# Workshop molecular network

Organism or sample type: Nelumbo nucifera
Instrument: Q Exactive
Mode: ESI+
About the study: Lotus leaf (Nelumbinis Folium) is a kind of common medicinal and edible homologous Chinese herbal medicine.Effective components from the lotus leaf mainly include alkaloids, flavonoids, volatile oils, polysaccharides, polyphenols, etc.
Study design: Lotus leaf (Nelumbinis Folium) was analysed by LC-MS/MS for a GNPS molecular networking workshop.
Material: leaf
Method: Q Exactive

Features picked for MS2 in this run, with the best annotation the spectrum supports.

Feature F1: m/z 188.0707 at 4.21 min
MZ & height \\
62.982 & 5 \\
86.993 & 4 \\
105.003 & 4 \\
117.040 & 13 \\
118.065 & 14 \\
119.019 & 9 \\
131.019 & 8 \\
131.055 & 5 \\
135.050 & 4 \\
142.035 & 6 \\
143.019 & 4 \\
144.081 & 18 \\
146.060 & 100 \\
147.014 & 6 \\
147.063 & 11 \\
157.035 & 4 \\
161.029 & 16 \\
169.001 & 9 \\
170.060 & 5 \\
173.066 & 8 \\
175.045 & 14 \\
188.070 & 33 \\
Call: Ion formula C11H10NO2+; adduct and structure open.
Assigned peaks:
118.065: C8H8N+ loss of C3H2O2
144.081: C10H10N+ loss of CO2
146.060: C9H8NO+ loss of C2H2O
170.060: C11H8NO+ loss of H2O
188.070: C11H10NO2+ (precursor)

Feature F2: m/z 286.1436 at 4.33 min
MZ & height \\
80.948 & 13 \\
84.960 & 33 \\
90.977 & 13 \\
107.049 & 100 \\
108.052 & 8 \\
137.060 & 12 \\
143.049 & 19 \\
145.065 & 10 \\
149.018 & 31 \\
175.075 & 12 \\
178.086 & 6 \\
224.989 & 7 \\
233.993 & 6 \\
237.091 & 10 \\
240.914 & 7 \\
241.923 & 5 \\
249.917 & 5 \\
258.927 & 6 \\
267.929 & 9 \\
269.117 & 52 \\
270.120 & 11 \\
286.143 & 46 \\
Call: Ion formula C17H20NO3+; adduct and structure open.
Assigned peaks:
107.049: C7H7O+ loss of C10H13NO2
137.060: C8H9O2+ loss of C9H11NO
143.049: C10H7O+ loss of C7H13NO2
145.065: C10H9O+ loss of C7H11NO2
175.075: C11H11O2+ loss of C6H9NO
178.086: C10H12NO2+ loss of C7H8O
237.091: C16H13O2+ loss of CH7NO
269.117: C17H17O3+ loss of NH3
286.143: C17H20NO3+ (precursor)

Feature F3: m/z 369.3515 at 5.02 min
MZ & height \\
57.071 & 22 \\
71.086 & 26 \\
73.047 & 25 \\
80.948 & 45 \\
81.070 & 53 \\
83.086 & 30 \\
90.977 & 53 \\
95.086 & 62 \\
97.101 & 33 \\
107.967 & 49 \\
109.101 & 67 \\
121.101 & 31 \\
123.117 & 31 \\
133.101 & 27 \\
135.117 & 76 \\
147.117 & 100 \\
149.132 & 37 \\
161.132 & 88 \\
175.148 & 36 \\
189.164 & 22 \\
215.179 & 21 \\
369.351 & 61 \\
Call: Ion formula C27H45+; adduct and structure open.
Assigned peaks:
57.071: C4H9+
71.086: C5H11+
81.070: C6H9+
83.086: C6H11+
95.086: C7H11+
97.101: C7H13+
109.101: C8H13+
121.101: C9H13+
123.117: C9H15+
133.101: C10H13+
135.117: C10H15+
147.117: C11H15+
149.132: C11H17+
161.132: C12H17+
175.148: C13H19+ loss of C14H26
189.164: C14H21+ loss of C13H24
215.179: C16H23+ loss of C11H22
369.351: C27H45+ (precursor)
